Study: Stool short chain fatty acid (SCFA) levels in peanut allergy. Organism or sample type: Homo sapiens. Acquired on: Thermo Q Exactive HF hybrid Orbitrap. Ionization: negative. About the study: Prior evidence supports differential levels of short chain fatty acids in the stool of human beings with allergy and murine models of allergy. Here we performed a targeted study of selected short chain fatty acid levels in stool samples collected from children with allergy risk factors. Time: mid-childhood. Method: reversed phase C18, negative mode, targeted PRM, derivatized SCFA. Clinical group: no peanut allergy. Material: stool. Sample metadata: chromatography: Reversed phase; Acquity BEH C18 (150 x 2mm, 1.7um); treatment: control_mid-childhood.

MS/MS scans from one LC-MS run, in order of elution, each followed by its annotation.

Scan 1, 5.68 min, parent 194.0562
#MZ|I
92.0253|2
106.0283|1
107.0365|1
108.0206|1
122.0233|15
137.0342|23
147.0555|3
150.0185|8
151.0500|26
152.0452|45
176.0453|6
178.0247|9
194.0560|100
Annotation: Ion formula C8H8N3O3-; adduct and structure open. Possibly formed in the source. Confidence 1.00.
Annotated peaks: 194.0560 = C8H8N3O3- precursor | 178.0247 = C7H4N3O3- (loss of CH4) | 176.0453 = C8H6N3O2- (loss of H2O) | 152.0452 = C6H6N3O2- (loss of C2H2O) | 151.0500 = C7H7N2O2- (loss of HNCO) | 150.0185 = C7H4NO3- (loss of CH4N2) | 137.0342 = C6H5N2O2- (loss of C2H3NO) | 122.0233 = C6H4NO2- (loss of C2H4N2O) | 92.0253 = C4H2N3- (loss of C4H6O3)

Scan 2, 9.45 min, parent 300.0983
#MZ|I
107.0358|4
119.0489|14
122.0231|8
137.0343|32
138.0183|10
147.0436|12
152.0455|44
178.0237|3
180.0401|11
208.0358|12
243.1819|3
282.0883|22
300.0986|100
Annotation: Ion C15H14N3O4-, likely [M-H]- of C15H15N3O4; structure open. Class: Benzene and substituted derivatives. Confidence 0.92.
Annotated peaks: 300.0986 = C15H14N3O4- precursor | 282.0883 = C15H12N3O3- (loss of H2O) | 208.0358 = C8H6N3O4- (loss of C7H8) | 180.0401 = C7H6N3O3- (loss of C8H8O) | 152.0455 = C6H6N3O2- (loss of C9H8O2) | 138.0183 = C6H4NO3- (loss of C9H10N2O) | 137.0343 = C6H5N2O2- (loss of C9H9NO2) | 119.0489 = C8H7O- (loss of C7H7N3O3)
Chance of each structure for C15H15N3O4 [M-H]-: O=C(NNc1ccc([N+](=O)[O-])cc1)C(O)Cc1ccccc1 (in silico) 22% | not listed 78%

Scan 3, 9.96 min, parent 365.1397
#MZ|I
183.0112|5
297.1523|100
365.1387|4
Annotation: Ion C17H26NaO5S-, likely [M-H+HCOONa]- of C16H26O3S; structure open. Class: Benzene and substituted derivatives. Another ion of the same compound would help confirm this. Confidence 0.93.
Annotated peaks: 365.1387 = C17H26NaO5S- precursor | 297.1523 = C16H25O3S- (loss of CHNaO2) | 183.0112 = C8H7O3S- (loss of C9H19NaO2)

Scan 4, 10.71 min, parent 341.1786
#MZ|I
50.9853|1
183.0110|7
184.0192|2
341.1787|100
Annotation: Ion C18H29O4S-, likely [M-H]- of C18H30O4S; structure open. Class: Benzene and substituted derivatives. Confidence 0.97.
Annotated peaks: 341.1787 = C18H29O4S- precursor | 184.0192 = C8H8O3S-• | 183.0110 = C8H7O3S- (loss of C10H22O)
